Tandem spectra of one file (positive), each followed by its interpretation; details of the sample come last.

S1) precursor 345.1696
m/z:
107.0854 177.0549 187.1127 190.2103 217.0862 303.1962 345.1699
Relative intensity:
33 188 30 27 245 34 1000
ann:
[C8H11+] [C10H9O3+] [C13H15O+] - [C13H13O3+] - [C20H25O5+ precursor]
What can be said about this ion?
Ion C20H25O5+, likely [M+H]+ of C20H24O5; structure open. Observed at 5.6 min.

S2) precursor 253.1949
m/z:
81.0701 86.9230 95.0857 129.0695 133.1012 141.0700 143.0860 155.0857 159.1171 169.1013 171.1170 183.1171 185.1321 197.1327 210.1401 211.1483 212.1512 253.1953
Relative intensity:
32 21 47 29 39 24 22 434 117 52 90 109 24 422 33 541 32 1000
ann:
[C6H9+] - [C7H11+] [C10H9+] [C10H13+] [C11H9+] [C11H11+] [C12H11+ (C7H14 lost)] [C12H15+ (C7H10 lost)] [C13H13+ (C6H12 lost)] [C13H15+ (C6H10 lost)] [C14H15+ (C5H10 lost)] [C14H17+ (C5H8 lost)] [C15H17+ (C4H8 lost)] - [C16H19+ (C3H6 lost)] - [C19H25+ precursor]
Annotation?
Ion formula C19H25+; adduct and structure open. Observed at 5.6 min.

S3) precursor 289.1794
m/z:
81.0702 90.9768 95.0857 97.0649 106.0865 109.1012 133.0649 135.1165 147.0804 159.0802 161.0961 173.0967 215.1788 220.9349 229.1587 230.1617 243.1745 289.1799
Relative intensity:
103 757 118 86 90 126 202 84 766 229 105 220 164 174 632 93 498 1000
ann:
[C6H9+] - [C7H11+] [C6H9O+] - [C8H13+] [C9H9O+] [C10H15+] [C10H11O+] [C11H11O+] [C11H13O+] [C12H13O+] [C16H23+ (C2H2O3 lost)] - [C16H21O+ (C2H4O2 lost)] - [C17H23O+ (CH2O2 lost)] [C18H25O3+ precursor]
What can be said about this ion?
Ion C18H25O3+, likely [M+H]+ of C18H24O3; structure open. Observed at 5.6 min.
Candidates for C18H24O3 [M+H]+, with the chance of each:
- 0.19 COC(=O)C1(C)CCCC2(C)c3cc(O)ccc3CCC12
- 0.07 COC(=O)C1(C)CCC2c3ccc(O)cc3CCC2C1C
- 0.04 COC(=O)C1(C)CCC(C)C2c3cc(O)ccc3CCC21
- 0.03 COC(=O)C1(C)CCCC2(C)c3ccc(OC)cc3CC12
- 0.03 COc1ccc2c(c1)C1(C)CCCC(C)(C(=O)O)C1CC2
- 0.64 not listed

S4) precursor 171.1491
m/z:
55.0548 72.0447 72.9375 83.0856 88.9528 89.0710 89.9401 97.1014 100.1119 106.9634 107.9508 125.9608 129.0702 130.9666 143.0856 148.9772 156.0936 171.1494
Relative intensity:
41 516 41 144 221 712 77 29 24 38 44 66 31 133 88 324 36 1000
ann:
[C4H7+] [C3H6NO+ (C6H13N lost)] - [C6H11+ (C3H8N2O lost)] - [C3H9N2O+ (C6H10 lost)] - [C7H13+ (C2H6N2O lost)] - - - - - - - - - [C9H19N2O+ precursor]
What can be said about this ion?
Ion formula C9H19N2O+; adduct and structure open. Observed at 5.6 min.
Candidates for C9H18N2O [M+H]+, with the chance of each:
- 0.37 3-Cyclohexyl-1,1-dimethylurea, CN(C)C(=O)NC1CCCCC1
- 0.63 not listed

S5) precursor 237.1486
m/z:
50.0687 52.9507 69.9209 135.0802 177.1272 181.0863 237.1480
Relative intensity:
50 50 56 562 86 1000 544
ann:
- - - [C9H11O+] [C12H17O+ (C2H4O2 lost)] [C10H13O3+ (C4H8 lost)] [C14H21O3+ precursor]
Identity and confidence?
Ion formula C14H21O3+; adduct and structure open. Observed at 5.6 min.

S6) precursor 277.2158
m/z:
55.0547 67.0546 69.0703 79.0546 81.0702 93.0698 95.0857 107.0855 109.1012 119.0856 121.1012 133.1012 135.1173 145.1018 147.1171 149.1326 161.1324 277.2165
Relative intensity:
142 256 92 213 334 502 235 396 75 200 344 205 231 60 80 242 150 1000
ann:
[C4H7+] [C5H7+] [C5H9+] [C6H7+] [C6H9+] [C7H9+] [C7H11+] [C8H11+] [C8H13+] [C9H11+] [C9H13+] [C10H13+] [C10H15+] [C11H13+] [C11H15+] [C11H17+] [C12H17+] [C18H29O2+ precursor]
Identity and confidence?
Ion formula C18H29O2+; adduct and structure open. Observed at 5.6 min.

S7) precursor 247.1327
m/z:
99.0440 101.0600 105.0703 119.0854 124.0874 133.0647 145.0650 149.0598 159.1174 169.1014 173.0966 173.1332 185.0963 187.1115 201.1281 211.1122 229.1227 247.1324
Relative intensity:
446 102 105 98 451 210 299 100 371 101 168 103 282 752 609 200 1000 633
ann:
[C5H7O2+] [C5H9O2+] [C8H9+] [C9H11+] - [C9H9O+] [C10H9O+] [C9H9O2+ (C6H10O lost)] [C12H15+ (C3H4O3 lost)] [C13H13+ (C2H6O3 lost)] [C12H13O+ (C3H6O2 lost)] [C13H17+ (C2H2O3 lost)] [C13H13O+ (C2H6O2 lost)] [C13H15O+ (C2H4O2 lost)] [C14H17O+ (CH2O2 lost)] [C15H15O+ (2 H2O lost)] [C15H17O2+ (H2O lost)] [C15H19O3+ precursor]
Identity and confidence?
Ion formula C15H19O3+; adduct and structure open. Observed at 5.6 min.

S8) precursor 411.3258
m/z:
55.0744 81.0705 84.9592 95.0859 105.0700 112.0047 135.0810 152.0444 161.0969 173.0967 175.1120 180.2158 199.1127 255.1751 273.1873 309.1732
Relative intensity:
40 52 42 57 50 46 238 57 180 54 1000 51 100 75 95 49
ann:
- [C6H9+] - [C7H11+] [C8H9+] - [C9H11O+] - [C11H13O+] [C12H13O+] [C12H15O+] - [C14H15O+] [C18H23O+] - -
Which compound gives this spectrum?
Ion formula C28H43O2+; adduct and structure open. Observed at 5.6 min.

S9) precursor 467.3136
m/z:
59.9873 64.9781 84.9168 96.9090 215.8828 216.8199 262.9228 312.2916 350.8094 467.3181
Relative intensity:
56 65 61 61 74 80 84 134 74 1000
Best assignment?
Unknown. Observed at 5.7 min.

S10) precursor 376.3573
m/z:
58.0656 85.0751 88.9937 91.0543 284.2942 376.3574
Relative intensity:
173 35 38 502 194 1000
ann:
[C3H8N+] - - [C7H7+] [C18H38NO+ (C7H8 lost)] [C25H46NO+ precursor]
What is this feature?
Ion C25H46NO+, likely [M]+ of C25H46NO; structure open. Observed at 5.7 min.
Candidates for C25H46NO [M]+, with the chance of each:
- 0.18 C[N+](C)(CCCCCCCCCCCCCCCCO)Cc1ccccc1 (in silico)
- 0.82 not listed

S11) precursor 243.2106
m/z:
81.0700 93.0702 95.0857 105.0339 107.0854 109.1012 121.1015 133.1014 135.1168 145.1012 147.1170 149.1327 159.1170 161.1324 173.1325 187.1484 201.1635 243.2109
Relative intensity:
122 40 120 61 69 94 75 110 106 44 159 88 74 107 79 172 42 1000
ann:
[C6H9+] [C7H9+] [C7H11+] - [C8H11+] [C8H13+] [C9H13+] [C10H13+] [C10H15+] [C11H13+ (C7H14 lost)] [C11H15+ (C7H12 lost)] [C11H17+ (C7H10 lost)] [C12H15+ (C6H12 lost)] [C12H17+ (C6H10 lost)] [C13H17+ (C5H10 lost)] [C14H19+ (C4H8 lost)] [C15H21+ (C3H6 lost)] [C18H27+ precursor]
Which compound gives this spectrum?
Ion formula C18H27+; adduct and structure open. Observed at 5.7 min.

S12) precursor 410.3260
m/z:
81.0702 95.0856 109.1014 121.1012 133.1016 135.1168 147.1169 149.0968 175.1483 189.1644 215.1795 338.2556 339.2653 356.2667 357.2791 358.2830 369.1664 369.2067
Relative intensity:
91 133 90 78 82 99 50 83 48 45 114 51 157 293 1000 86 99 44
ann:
[C6H9+] [C7H11+] [C8H13+] [C9H13+] [C10H13+] [C10H15+] [C11H15+] - [C13H19+] [C14H21+] [C16H23+] - - - [C24H37O2+ (2 H2O + NH3 lost)] - - -
Best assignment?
Tentative: Deoxycholic acid (C24H40O4, [M+NH4]+), CC(CCC(=O)O)C1CCC2C3CCC4CC(O)CCC4(C)C3CC(O)C12C, or a close isomer. Alternative with the same formula: ChenoDeoxyCholic acid (CC(CCC(=O)O)C1CCC2C3C(O)CC4CC(O)CCC4(C)C3CCC12C). Observed at 5.8 min.

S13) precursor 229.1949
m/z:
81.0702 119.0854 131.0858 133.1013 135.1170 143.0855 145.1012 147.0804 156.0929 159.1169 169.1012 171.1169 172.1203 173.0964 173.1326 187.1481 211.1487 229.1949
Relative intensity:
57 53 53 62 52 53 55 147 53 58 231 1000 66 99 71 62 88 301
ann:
[C6H9+] [C9H11+] [C10H11+ (C7H14 lost)] [C10H13+ (C7H12 lost)] [C10H15+ (C7H10 lost)] [C11H11+ (C6H14 lost)] [C11H13+ (C6H12 lost)] - - [C12H15+ (C5H10 lost)] - [C13H15+ (C4H10 lost)] - - [C13H17+ (C4H8 lost)] [C14H19+ (C3H6 lost)] - [C17H25+ precursor]
Annotation?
Ion formula C17H25+; adduct and structure open. Observed at 5.8 min.

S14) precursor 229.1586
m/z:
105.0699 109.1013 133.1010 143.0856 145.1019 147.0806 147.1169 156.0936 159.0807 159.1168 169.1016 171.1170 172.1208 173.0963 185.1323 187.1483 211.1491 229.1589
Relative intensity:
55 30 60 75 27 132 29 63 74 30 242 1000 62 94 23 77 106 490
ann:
[C8H9+] - [C10H13+ (C6H8O lost)] [C11H11+ (C5H10O lost)] - [C10H11O+ (C6H10 lost)] - - [C11H11O+ (C5H10 lost)] - [C13H13+ (C3H8O lost)] [C13H15+ (C3H6O lost)] - [C12H13O+ (C4H8 lost)] - [C14H19+ (C2H2O lost)] [C16H19+ (H2O lost)] [C16H21O+ precursor]
Identity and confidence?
Ion formula C16H21O+; adduct and structure open. Possibly formed in the source. Observed at 5.8 min.

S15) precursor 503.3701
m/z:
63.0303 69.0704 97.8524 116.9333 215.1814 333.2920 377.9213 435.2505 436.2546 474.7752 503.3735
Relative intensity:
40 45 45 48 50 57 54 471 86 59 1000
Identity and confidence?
Not annotated. Observed at 5.8 min.

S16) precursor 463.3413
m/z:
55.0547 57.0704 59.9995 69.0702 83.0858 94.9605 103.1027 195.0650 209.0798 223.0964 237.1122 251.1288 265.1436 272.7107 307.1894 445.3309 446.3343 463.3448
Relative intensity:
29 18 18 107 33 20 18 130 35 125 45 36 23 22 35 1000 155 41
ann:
- - - [C5H9+] - - - [C10H11O4+] - [C12H15O4+] [C13H17O4+] - - - - [C28H45O4+ (H2O lost)] - [C28H47O5+ precursor]
What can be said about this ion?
Ion formula probably C28H47O5+. Observed at 5.8 min.

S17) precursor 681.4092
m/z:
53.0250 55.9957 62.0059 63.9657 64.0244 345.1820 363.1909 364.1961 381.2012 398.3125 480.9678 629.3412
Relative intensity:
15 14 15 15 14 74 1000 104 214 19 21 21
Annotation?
No annotation. Observed at 5.8 min.

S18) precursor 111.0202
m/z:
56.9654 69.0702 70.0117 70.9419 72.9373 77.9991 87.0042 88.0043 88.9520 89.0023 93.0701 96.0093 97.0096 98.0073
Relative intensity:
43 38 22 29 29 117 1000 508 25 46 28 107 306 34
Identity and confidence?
No confident match or formula. Observed at 5.9 min.

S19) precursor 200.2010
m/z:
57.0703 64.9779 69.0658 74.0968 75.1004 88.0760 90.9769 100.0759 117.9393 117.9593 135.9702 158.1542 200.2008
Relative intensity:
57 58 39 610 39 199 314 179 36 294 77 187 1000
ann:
[C4H9+] - - [C4H12N+] - [C4H10NO+] - [C5H10NO+] - - - [C9H20NO+ (C3H6 lost)] [C12H26NO+ precursor]
Best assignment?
Ion C12H26NO+, likely [M+H]+ of C12H25NO; structure open. Observed at 6.0 min.
Candidates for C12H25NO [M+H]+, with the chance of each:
- 0.34 N,N-diethyloctanamide, CCCCCCCC(=O)N(CC)CC
- 0.08 N-methyl-N-propyloctanamide, CCCCCCCC(=O)N(C)CCC
- 0.03 Dodecanamide, CCCCCCCCCCCC(N)=O
- 0.55 not listed

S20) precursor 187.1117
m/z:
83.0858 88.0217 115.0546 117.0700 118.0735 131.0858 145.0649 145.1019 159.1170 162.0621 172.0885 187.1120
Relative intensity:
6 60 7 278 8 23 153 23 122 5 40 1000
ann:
- - - [C9H9+ (C4H6O lost)] - [C10H11+ (C3H4O lost)] [C10H9O+ (C3H6 lost)] [C11H13+ (C2H2O lost)] [C12H15+ (CO lost)] - [C12H12O+•] [C13H15O+ precursor]
Annotation?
Ion formula C13H15O+; adduct and structure open. Observed at 6.1 min.

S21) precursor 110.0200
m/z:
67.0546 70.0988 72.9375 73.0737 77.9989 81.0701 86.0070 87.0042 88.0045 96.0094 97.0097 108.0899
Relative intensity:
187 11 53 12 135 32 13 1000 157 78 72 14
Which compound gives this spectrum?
No annotation. Observed at 6.1 min.

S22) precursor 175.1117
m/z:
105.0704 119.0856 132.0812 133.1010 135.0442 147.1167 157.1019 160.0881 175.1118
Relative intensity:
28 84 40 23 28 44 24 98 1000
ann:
[C8H9+ (C4H6O lost)] [C9H11+ (C3H4O lost)] - [C10H13+ (C2H2O lost)] - [C11H15+ (CO lost)] [C12H13+ (H2O lost)] [C11H12O+•] [C12H15O+ precursor]
Best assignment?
Ion formula C12H15O+; adduct and structure open. Observed at 6.1 min.

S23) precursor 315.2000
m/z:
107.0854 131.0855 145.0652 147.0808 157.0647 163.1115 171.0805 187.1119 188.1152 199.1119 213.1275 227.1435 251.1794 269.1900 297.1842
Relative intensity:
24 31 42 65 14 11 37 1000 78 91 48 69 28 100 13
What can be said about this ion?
Not annotated. Observed at 6.1 min.

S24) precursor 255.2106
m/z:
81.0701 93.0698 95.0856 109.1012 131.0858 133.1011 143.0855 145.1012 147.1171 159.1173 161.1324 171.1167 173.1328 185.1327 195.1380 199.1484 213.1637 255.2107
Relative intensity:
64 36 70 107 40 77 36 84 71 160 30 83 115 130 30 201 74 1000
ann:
[C6H9+] [C7H9+] [C7H11+] [C8H13+] [C10H11+] [C10H13+] [C11H11+] [C11H13+] [C11H15+] [C12H15+ (C7H12 lost)] [C12H17+ (C7H10 lost)] [C13H15+ (C6H12 lost)] [C13H17+ (C6H10 lost)] [C14H17+ (C5H10 lost)] - [C15H19+ (C4H8 lost)] [C16H21+ (C3H6 lost)] [C19H27+ precursor]
Annotation?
Ion formula C19H27+; adduct and structure open. Observed at 6.2 min.

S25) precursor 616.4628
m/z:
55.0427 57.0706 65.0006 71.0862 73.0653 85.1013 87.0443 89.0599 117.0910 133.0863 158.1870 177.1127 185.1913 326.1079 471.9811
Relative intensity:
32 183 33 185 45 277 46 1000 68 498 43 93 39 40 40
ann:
- [C4H9+] - [C5H11+] [C4H9O+] [C6H13+] [C4H7O2+] [C4H9O2+] [C6H13O2+] [C6H13O3+] - [C8H17O4+] - - -
Annotation?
Ion C30H66NO11+, likely [M+NH4]+ of C30H62O11; structure open. Observed at 6.3 min.
Candidates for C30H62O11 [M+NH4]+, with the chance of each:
- 0.46 CCCCCCCCCCOCCOCCOCCOCCOCCOCCOCCOCCOCCOCCO
- 0.54 not listed

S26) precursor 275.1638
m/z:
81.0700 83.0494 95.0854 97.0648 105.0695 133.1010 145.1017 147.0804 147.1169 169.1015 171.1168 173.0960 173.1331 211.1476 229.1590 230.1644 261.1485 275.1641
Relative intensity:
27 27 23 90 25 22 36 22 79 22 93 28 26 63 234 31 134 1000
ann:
[C6H9+] [C5H7O+] [C7H11+] [C6H9O+] [C8H9+] [C10H13+] [C11H13+] [C10H11O+] [C11H15+] [C13H13+] [C13H15+] [C12H13O+] [C13H17+] [C16H19+ (CH2O2 + H2O lost)] [C16H21O+ (CH2O2 lost)] - [C16H21O3+ (CH2 lost)] [C17H23O3+ precursor]
What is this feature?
Ion formula C17H23O3+; adduct and structure open. Observed at 6.3 min.

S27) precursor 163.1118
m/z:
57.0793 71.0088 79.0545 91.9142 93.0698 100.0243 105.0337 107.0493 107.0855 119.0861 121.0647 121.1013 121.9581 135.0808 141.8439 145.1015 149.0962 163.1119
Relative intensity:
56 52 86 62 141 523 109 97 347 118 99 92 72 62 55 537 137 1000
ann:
- - [C6H7+ (C5H8O lost)] - [C7H9+ (C4H6O lost)] - [C7H5O+ (C4H10 lost)] [C7H7O+ (C4H8 lost)] [C8H11+ (C3H4O lost)] [C9H11+ (C2H4O lost)] [C8H9O+ (C3H6 lost)] [C9H13+ (C2H2O lost)] - [C9H11O+ (C2H4 lost)] - [C11H13+ (H2O lost)] [C10H13O+ (CH2 lost)] [C11H15O+ precursor]
Identity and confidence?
Ion formula C11H15O+; adduct and structure open. Observed at 6.3 min.
Candidates, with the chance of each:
- 0.07 Dihydroactinidiolide, CC1(C)CCCC2(C)OC(=O)C=C12 as [M+H-H2O]+
- 0.04 CC1=CC2=CC(=O)CCC2CC1 as [M+H]+
- 0.89 not listed

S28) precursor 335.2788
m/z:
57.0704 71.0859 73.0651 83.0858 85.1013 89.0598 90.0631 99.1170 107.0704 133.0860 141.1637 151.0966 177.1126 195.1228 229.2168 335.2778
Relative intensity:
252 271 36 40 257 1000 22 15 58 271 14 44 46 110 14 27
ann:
[C4H9+] [C5H11+] - - [C6H13+] - - - [C4H11O3+] - - [C6H15O4+] - [C8H19O5+] - [C18H39O5+ precursor]
Identity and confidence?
Ion formula C18H39O5+; adduct and structure open. Observed at 6.3 min.

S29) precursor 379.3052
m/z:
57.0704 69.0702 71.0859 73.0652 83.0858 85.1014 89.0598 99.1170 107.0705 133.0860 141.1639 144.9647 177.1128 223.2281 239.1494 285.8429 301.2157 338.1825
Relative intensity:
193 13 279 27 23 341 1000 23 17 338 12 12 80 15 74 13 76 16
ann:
[C4H9+] - [C5H11+] - - [C6H13+] [C4H9O2+] - - [C6H13O3+] - - [C8H17O4+] - [C10H23O6+] - - -
Identity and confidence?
Ion formula C20H43O6+; adduct and structure open. Class: Organooxygen compounds. Observed at 6.3 min.

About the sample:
Source: Rattus norvegicus
MS platform: Q Exactive
Preparation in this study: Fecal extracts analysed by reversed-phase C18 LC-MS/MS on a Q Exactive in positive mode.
Setting: normal light-dark cycle
Treatment: prebiotic diet
Material: feces
Study: ONR Primary - Rat - fecal
Tags: ONR, Stool, metabolomics, sleep, GNPS
